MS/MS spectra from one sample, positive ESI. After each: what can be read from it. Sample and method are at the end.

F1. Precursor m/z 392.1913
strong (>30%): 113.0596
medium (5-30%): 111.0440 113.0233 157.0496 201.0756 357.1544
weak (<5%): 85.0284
C17H30NO9+; most likely C17H26O9 as [M+NH4]+. No structure assigned. Observed at 3.1 min.
Peak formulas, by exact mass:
- m/z 111.0440 C6H7O2+
- m/z 113.0233 C5H5O3+
- m/z 113.0596 C6H9O2+
- m/z 157.0496 C7H9O4+
- m/z 201.0756 C9H13O5+ (loss of C8H17NO4)
- m/z 357.1544 C17H25O8+ (loss of H2O + NH3)

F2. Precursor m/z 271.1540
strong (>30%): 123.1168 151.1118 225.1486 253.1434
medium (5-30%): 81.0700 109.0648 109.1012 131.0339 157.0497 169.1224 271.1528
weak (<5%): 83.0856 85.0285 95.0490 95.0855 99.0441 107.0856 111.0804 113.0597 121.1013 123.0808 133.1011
Ion formula C14H23O5+; adduct and structure open. Observed at 3.3 min.
Peak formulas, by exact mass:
- m/z 81.0700 C6H9+ (loss of C8H14O5)
- m/z 95.0855 C7H11+ (loss of C7H12O5)
- m/z 107.0856 C8H11+ (loss of C6H12O5)
- m/z 109.0648 C7H9O+ (loss of C7H14O4)
- m/z 109.1012 C8H13+ (loss of C6H10O5)
- m/z 123.0808 C8H11O+ (loss of C6H12O4)
- m/z 123.1168 C9H15+ (loss of C5H8O5)
- m/z 131.0339 C5H7O4+ (loss of C9H16O)
- m/z 133.1011 C10H13+ (loss of C4H10O5)
- m/z 151.1118 C10H15O+ (loss of C4H8O4)
- m/z 157.0497 C7H9O4+ (loss of C7H14O)
- m/z 169.1224 C10H17O2+ (loss of C4H6O3)
- m/z 225.1486 C13H21O3+ (loss of CH2O2)
- m/z 253.1434 C14H21O4+ (loss of H2O)
- m/z 271.1528 C14H23O5+ (precursor)

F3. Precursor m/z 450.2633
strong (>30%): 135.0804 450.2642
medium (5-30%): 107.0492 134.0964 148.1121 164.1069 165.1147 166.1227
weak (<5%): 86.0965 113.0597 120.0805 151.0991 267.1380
Ion formula C28H36NO4+; adduct and structure open. Class: Benzene and substituted derivatives. Observed at 3.1 min.
Peak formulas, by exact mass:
- m/z 86.0965 C5H12N+
- m/z 107.0492 C7H7O+
- m/z 113.0597 C6H9O2+
- m/z 120.0805 C8H10N+
- m/z 134.0964 C9H12N+
- m/z 135.0804 C9H11O+
- m/z 148.1121 C10H14N+
- m/z 164.1069 C10H14NO+
- m/z 165.1147 C10H15NO+•
- m/z 166.1227 C10H16NO+
- m/z 267.1380 C18H19O2+ (loss of C10H17NO2)
- m/z 450.2642 C28H36NO4+ (precursor)

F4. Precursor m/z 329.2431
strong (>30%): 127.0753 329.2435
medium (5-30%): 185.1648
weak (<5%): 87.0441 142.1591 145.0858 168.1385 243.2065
Tentative composition C17H33N2O4+. Observed at 3.0 min.
Peak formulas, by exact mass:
- m/z 87.0441 C4H7O2+
- m/z 127.0753 C7H11O2+
- m/z 142.1591 C9H20N+ (loss of C8H13NO4)
- m/z 185.1648 C10H21N2O+ (loss of C7H12O3)
- m/z 329.2435 C17H33N2O4+ (precursor)

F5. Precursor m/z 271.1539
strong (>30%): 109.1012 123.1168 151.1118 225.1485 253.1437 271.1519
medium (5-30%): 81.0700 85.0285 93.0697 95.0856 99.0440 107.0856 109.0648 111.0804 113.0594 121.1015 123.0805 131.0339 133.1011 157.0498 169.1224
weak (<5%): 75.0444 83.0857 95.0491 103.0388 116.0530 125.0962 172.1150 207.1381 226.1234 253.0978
Not annotated. Observed at 3.1 min.

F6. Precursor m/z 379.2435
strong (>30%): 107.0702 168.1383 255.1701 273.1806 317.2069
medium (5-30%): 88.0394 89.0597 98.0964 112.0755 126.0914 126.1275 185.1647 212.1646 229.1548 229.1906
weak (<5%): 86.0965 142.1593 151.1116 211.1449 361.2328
C17H35N2O7+; most likely C17H34N2O7 as [M+H]+. No structure assigned. Class: Carboxylic acids and derivatives. Observed at 2.8 min.
Peak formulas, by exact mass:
- m/z 88.0394 C3H6NO2+
- m/z 89.0597 C4H9O2+
- m/z 98.0964 C6H12N+
- m/z 107.0702 C4H11O3+
- m/z 112.0755 C6H10NO+
- m/z 126.0914 C7H12NO+
- m/z 126.1275 C8H16N+
- m/z 168.1383 C10H18NO+
- m/z 185.1647 C10H21N2O+ (loss of C7H14O6)
- m/z 212.1646 C12H22NO2+ (loss of C5H13NO5)
- m/z 229.1548 C11H21N2O3+ (loss of C6H14O4)
- m/z 229.1906 C12H25N2O2+ (loss of C5H10O5)
- m/z 273.1806 C13H25N2O4+ (loss of C4H10O3)
- m/z 317.2069 C15H29N2O5+ (loss of C2H6O2)
- m/z 361.2328 C17H33N2O6+ (loss of H2O)

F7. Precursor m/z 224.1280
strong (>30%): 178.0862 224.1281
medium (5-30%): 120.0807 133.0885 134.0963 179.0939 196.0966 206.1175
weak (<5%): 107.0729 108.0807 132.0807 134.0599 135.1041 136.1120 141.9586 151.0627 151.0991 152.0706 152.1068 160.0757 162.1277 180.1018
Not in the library, but it fragments like 2-(N-Ethyl-m-toluidino)ethanol (CCN(CCO)c1cccc(C)c1) offset by +43.9898 = +CO2. Likely C12H17NO3, observed as [M+H]+. Treat the relationship as a lead only. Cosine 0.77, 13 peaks. Observed at 3.3 min.
Peak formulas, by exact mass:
- m/z 108.0807 C7H10N+ (loss of C5H8O3)
- m/z 120.0807 C8H10N+ (loss of C4H8O3)
- m/z 132.0807 C9H10N+ (loss of C3H8O3)
- m/z 134.0963 C9H12N+ (loss of C3H6O3)
- m/z 136.1120 C9H14N+ (loss of C3H4O3)
- m/z 152.0706 C8H10NO2+ (loss of C4H8O)
- m/z 152.1068 C9H14NO+ (loss of C3H4O2)
- m/z 162.1277 C11H16N+ (loss of CH2O3)
- m/z 178.0862 C10H12NO2+ (loss of C2H6O)
- m/z 179.0939 C10H13NO2+•
- m/z 180.1018 C10H14NO2+ (loss of C2H4O)
- m/z 196.0966 C10H14NO3+ (loss of C2H4)
- m/z 206.1175 C12H16NO2+ (loss of H2O)
- m/z 224.1281 C12H18NO3+ (precursor)

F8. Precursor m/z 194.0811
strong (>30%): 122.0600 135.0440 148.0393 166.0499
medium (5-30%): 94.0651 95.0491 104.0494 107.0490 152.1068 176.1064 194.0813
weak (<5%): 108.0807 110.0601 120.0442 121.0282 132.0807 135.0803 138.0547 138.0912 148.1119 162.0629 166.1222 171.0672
C10H12NO3+; most likely C10H11NO3 as [M+H]+. No structure assigned. Class: Benzene and substituted derivatives. Observed at 2.9 min.
Peak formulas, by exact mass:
- m/z 94.0651 C6H8N+ (loss of C4H4O3)
- m/z 95.0491 C6H7O+ (loss of C4H5NO2)
- m/z 104.0494 C7H6N+ (loss of C3H6O3)
- m/z 107.0490 C7H7O+ (loss of C3H5NO2)
- m/z 122.0600 C7H8NO+ (loss of C3H4O2)
- m/z 135.0440 C8H7O2+ (loss of C2H5NO)
- m/z 148.0393 C8H6NO2+ (loss of C2H6O)
- m/z 166.0499 C8H8NO3+ (loss of C2H4)
- m/z 194.0813 C10H12NO3+ (precursor)

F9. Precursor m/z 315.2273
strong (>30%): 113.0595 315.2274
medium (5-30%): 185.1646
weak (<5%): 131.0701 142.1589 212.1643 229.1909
C16H31N2O4+; most likely C16H30N2O4 as [M+H]+. No structure assigned. Observed at 2.8 min.
Peak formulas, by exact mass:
- m/z 113.0595 C6H9O2+
- m/z 131.0701 C6H11O3+ (loss of C10H20N2O)
- m/z 142.1589 C9H20N+ (loss of C7H11NO4)
- m/z 185.1646 C10H21N2O+ (loss of C6H10O3)
- m/z 315.2274 C16H31N2O4+ (precursor)

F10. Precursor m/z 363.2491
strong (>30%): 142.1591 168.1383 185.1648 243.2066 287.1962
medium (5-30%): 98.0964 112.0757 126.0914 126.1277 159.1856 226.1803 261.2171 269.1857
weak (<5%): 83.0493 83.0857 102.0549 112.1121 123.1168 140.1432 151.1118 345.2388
C17H35N2O6+; most likely C17H34N2O6 as [M+H]+. No structure assigned. Observed at 3.1 min.
Peak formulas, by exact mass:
- m/z 83.0857 C6H11+
- m/z 98.0964 C6H12N+
- m/z 102.0549 C4H8NO2+
- m/z 112.0757 C6H10NO+
- m/z 112.1121 C7H14N+
- m/z 126.0914 C7H12NO+
- m/z 126.1277 C8H16N+
- m/z 142.1591 C9H20N+
- m/z 159.1856 C9H23N2+
- m/z 168.1383 C10H18NO+ (loss of C7H17NO5)
- m/z 185.1648 C10H21N2O+ (loss of C7H14O5)
- m/z 226.1803 C13H24NO2+ (loss of C4H11NO4)
- m/z 243.2066 C13H27N2O2+ (loss of C4H8O4)
- m/z 261.2171 C13H29N2O3+ (loss of C4H6O3)
- m/z 269.1857 C14H25N2O3+ (loss of C3H10O3)
- m/z 287.1962 C14H27N2O4+ (loss of C3H8O2)
- m/z 345.2388 C17H33N2O5+ (loss of H2O)
Possible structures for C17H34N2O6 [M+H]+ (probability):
- O=C(NCCCCCCCCCNC(=O)OCCCO)OCCCO (in silico) (0.15)
- something else (0.85)

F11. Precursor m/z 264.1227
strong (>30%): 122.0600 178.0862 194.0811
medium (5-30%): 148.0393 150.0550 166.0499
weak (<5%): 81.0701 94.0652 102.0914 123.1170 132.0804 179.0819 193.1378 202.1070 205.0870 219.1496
Ion formula C14H18NO4+; adduct and structure open. Observed at 3.2 min.
Peak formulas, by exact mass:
- m/z 122.0600 C7H8NO+ (loss of C7H10O3)
- m/z 123.1170 C9H15+ (loss of C5H3NO4)
- m/z 148.0393 C8H6NO2+ (loss of C6H12O2)
- m/z 150.0550 C8H8NO2+ (loss of C6H10O2)
- m/z 166.0499 C8H8NO3+ (loss of C6H10O)
- m/z 178.0862 C10H12NO2+ (loss of C4H6O2)
- m/z 194.0811 C10H12NO3+ (loss of C4H6O)

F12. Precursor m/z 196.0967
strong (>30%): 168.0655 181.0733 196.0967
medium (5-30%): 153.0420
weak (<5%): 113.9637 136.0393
Ion formula C10H14NO3+; adduct and structure open. Class: Benzene and substituted derivatives. Observed at 3.2 min.
Peak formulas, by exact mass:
- m/z 136.0393 C7H6NO2+ (loss of C3H8O)
- m/z 153.0420 C7H7NO3+•
- m/z 168.0655 C8H10NO3+ (loss of C2H4)
- m/z 181.0733 C9H11NO3+•
- m/z 196.0967 C10H14NO3+ (precursor)

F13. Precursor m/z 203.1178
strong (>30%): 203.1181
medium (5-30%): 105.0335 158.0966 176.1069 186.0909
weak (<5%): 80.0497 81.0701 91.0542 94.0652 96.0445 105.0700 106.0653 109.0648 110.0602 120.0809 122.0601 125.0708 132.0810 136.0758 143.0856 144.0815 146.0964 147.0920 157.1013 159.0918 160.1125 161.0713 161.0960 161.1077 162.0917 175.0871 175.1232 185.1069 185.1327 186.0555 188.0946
Ion formula C12H15N2O+; adduct and structure open. Observed at 3.0 min.
Peak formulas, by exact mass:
- m/z 80.0497 C5H6N+ (loss of C7H9NO)
- m/z 91.0542 C7H7+ (loss of C5H8N2O)
- m/z 94.0652 C6H8N+ (loss of C6H7NO)
- m/z 96.0445 C5H6NO+ (loss of C7H9N)
- m/z 105.0335 C7H5O+ (loss of C5H10N2)
- m/z 105.0700 C8H9+ (loss of C4H6N2O)
- m/z 106.0653 C7H8N+ (loss of C5H7NO)
- m/z 109.0648 C7H9O+ (loss of C5H6N2)
- m/z 110.0602 C6H8NO+ (loss of C6H7N)
- m/z 120.0809 C8H10N+ (loss of C4H5NO)
- m/z 122.0601 C7H8NO+ (loss of C5H7N)
- m/z 125.0708 C6H9N2O+ (loss of C6H6)
- m/z 132.0810 C9H10N+ (loss of C3H5NO)
- m/z 136.0758 C8H10NO+ (loss of C4H5N)
- m/z 143.0856 C11H11+ (loss of CH4N2O)
- m/z 144.0815 C10H10N+ (loss of C2H5NO)
- m/z 146.0964 C10H12N+ (loss of C2H3NO)
- m/z 147.0920 C9H11N2+ (loss of C3H4O)
- m/z 158.0966 C11H12N+ (loss of CH3NO)
- m/z 160.1125 C11H14N+ (loss of HNCO)
- m/z 161.0713 C9H9N2O+ (loss of C3H6)
- m/z 161.0960 C11H13O+ (loss of CH2N2)
- m/z 161.1077 C10H13N2+ (loss of C2H2O)
- m/z 162.0917 C10H12NO+ (loss of C2H3N)
- m/z 175.0871 C10H11N2O+ (loss of C2H4)
- m/z 175.1232 C11H15N2+ (loss of CO)
- m/z 176.1069 C11H14NO+ (loss of HCN)
- m/z 185.1069 C12H13N2+ (loss of H2O)
- m/z 186.0909 C12H12NO+ (loss of NH3)
- m/z 203.1181 C12H15N2O+ (precursor)

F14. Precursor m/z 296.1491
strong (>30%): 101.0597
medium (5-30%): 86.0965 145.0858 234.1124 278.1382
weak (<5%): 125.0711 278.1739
Ion formula C15H22NO5+; adduct and structure open. Observed at 3.0 min.
Peak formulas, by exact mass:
- m/z 86.0965 C5H12N+
- m/z 101.0597 C5H9O2+ (loss of C10H13NO3)
- m/z 145.0858 C7H13O3+ (loss of C8H9NO2)
- m/z 234.1124 C13H16NO3+ (loss of C2H6O2)
- m/z 278.1382 C15H20NO4+ (loss of H2O)

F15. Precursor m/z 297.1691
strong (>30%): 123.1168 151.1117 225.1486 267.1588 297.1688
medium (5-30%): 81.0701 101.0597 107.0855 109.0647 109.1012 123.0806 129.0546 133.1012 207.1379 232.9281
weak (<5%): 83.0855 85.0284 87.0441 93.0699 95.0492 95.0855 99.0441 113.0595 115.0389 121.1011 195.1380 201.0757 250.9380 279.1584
Tentative composition C16H25O5+. Observed at 3.2 min.
Peak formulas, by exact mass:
- m/z 81.0701 C6H9+
- m/z 85.0284 C4H5O2+
- m/z 87.0441 C4H7O2+
- m/z 95.0855 C7H11+
- m/z 101.0597 C5H9O2+ (loss of C11H16O3)
- m/z 107.0855 C8H11+ (loss of C8H14O5)
- m/z 109.0647 C7H9O+ (loss of C9H16O4)
- m/z 109.1012 C8H13+ (loss of C8H12O5)
- m/z 121.1011 C9H13+ (loss of C7H12O5)
- m/z 123.0806 C8H11O+ (loss of C8H14O4)
- m/z 123.1168 C9H15+ (loss of C7H10O5)
- m/z 129.0546 C6H9O3+ (loss of C10H16O2)
- m/z 133.1012 C10H13+ (loss of C6H12O5)
- m/z 151.1117 C10H15O+ (loss of C6H10O4)
- m/z 195.1380 C12H19O2+ (loss of C4H6O3)
- m/z 207.1379 C13H19O2+ (loss of C3H6O3)
- m/z 225.1486 C13H21O3+ (loss of C3H4O2)
- m/z 267.1588 C15H23O4+ (loss of CH2O)
- m/z 297.1688 C16H25O5+ (precursor)

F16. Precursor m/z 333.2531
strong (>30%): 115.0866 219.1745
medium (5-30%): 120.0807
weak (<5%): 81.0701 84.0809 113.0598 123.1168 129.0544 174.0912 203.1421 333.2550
C20H33N2O2+; most likely C20H32N2O2 as [M+H]+. No structure assigned. Class: Carboxylic acids and derivatives. Observed at 3.3 min.
Peak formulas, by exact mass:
- m/z 115.0866 C5H11N2O+
- m/z 120.0807 C8H10N+
- m/z 219.1745 C15H23O+ (loss of C5H10N2O)
- m/z 333.2550 C20H33N2O2+ (precursor)

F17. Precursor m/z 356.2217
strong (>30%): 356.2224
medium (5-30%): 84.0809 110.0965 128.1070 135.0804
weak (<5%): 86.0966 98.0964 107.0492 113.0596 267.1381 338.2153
Ion formula C22H30NO3+; adduct and structure open. Class: Benzene and substituted derivatives. Observed at 3.0 min.
Peak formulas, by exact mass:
- m/z 84.0809 C5H10N+
- m/z 86.0966 C5H12N+
- m/z 98.0964 C6H12N+
- m/z 107.0492 C7H7O+
- m/z 110.0965 C7H12N+
- m/z 113.0596 C6H9O2+
- m/z 128.1070 C7H14NO+
- m/z 135.0804 C9H11O+
- m/z 267.1381 C18H19O2+ (loss of C4H11NO)
- m/z 356.2224 C22H30NO3+ (precursor)

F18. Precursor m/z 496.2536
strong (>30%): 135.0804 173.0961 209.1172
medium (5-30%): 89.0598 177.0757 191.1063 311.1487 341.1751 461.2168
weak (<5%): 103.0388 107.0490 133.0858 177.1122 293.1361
C25H38NO9+; most likely C25H34O9 as [M+NH4]+. No structure assigned. Class: Benzene and substituted derivatives. Observed at 3.2 min.
Peak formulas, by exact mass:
- m/z 89.0598 C4H9O2+
- m/z 133.0858 C6H13O3+
- m/z 135.0804 C9H11O+
- m/z 173.0961 C12H13O+
- m/z 177.0757 C7H13O5+
- m/z 191.1063 C12H15O2+
- m/z 209.1172 C12H17O3+
- m/z 311.1487 C16H23O6+ (loss of C9H15NO3)
- m/z 461.2168 C25H33O8+ (loss of H2O + NH3)

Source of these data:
Species: Homo sapiens
Mass spectrometer: Q Exactive
Study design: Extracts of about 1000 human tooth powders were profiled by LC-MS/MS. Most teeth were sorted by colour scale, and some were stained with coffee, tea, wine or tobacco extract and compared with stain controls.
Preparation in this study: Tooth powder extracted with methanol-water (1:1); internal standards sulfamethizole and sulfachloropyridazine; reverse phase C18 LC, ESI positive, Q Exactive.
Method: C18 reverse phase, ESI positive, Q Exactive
Clinical group: no disease reported
Material: tooth powder
Extract: methanol-water (1:1)
Data set: phase2 1000 teeth
